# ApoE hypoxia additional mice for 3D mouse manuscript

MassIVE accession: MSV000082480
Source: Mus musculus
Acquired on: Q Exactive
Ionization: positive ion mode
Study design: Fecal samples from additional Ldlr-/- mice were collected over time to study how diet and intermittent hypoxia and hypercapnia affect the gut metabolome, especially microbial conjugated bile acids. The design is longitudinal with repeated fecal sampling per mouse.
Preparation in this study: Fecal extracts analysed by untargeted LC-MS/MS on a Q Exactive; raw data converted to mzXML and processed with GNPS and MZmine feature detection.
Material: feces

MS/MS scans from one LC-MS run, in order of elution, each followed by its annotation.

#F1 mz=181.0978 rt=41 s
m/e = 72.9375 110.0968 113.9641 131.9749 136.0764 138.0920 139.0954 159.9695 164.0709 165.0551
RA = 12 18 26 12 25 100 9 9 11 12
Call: The ion is C9H13N2O2+.
Peak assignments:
- 110.0968: C7H12N+ (C2HNO2 lost)
- 136.0764: C8H10NO+ (CH3NO lost)
- 138.0920: C8H12NO+ (HNCO lost)
- 164.0709: C9H10NO2+ (NH3 lost)

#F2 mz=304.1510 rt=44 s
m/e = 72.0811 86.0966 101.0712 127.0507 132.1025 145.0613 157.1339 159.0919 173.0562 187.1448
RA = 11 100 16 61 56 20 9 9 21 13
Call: C12H22N3O6+; most likely C12H21N3O6 as [M+H]+. No structure assigned.
Peak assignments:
- 72.0811: C4H10N+
- 86.0966: C5H12N+
- 101.0712: C4H9N2O+
- 127.0507: C5H7N2O2+
- 132.1025: C6H14NO2+
- 145.0613: C5H9N2O3+
- 157.1339: C8H17N2O+
- 159.0919: C10H11N2+
- 173.0562: C6H9N2O4+
- 187.1448: C9H19N2O2+
Structure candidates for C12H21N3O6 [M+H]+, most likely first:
- Gly-Asp-Ile, CCC(C)C(NC(=O)C(CC(=O)O)NC(=O)CN)C(=O)O: 0.09
- Gly-Asp-Leu, CC(C)CC(NC(=O)C(CC(=O)O)NC(=O)CN)C(=O)O: 0.06
- Asp-Gly-Leu, CC(C)CC(NC(=O)CNC(=O)C(N)CC(=O)O)C(=O)O: 0.03
- something else: 0.82

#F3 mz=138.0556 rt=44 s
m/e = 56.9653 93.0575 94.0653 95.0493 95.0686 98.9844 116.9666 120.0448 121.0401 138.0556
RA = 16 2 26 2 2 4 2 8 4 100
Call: The ion is C7H8NO2+. Class: Benzene and substituted derivatives.
Peak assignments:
- 94.0653: C6H8N+ (CO2 lost)
- 95.0493: C6H7O+ (HNCO lost)
- 120.0448: C7H6NO+ (H2O lost)
- 138.0556: C7H8NO2+ precursor

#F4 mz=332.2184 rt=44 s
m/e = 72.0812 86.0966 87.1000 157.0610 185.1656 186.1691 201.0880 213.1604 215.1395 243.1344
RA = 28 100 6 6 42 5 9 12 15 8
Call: C15H30N3O5+; most likely C15H29N3O5 as [M+H]+. No structure assigned.
Peak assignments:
- 72.0812: C4H10N+
- 86.0966: C5H12N+
- 157.0610: C6H9N2O3+
- 185.1656: C10H21N2O+
- 201.0880: C8H13N2O4+
- 213.1604: C11H21N2O2+
- 215.1395: C10H19N2O3+
- 243.1344: C11H19N2O4+ (C4H11NO lost)

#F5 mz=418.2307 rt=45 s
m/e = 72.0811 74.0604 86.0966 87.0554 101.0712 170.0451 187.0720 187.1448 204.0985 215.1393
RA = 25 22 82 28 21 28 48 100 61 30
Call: C17H32N5O7+; most likely C17H31N5O7 as [M+H]+. No structure assigned.
Peak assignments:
- 72.0811: C4H10N+
- 74.0604: C3H8NO+
- 86.0966: C5H12N+
- 87.0554: C3H7N2O+
- 101.0712: C4H9N2O+
- 170.0451: C7H8NO4+
- 187.0720: C7H11N2O4+
- 187.1448: C9H19N2O2+
- 204.0985: C7H14N3O4+
- 215.1393: C10H19N2O3+
Structure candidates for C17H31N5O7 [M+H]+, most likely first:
- CC(C)CC(NC(=O)C(N)C(C)O)C(=O)NC(CC(N)=O)C(=O)NC(C)C(=O)O (in silico): 0.10
- CCC(C)C(NC(=O)C(N)C(C)O)C(=O)NC(CC(N)=O)C(=O)NC(C)C(=O)O (in silico): 0.04
- something else: 0.86
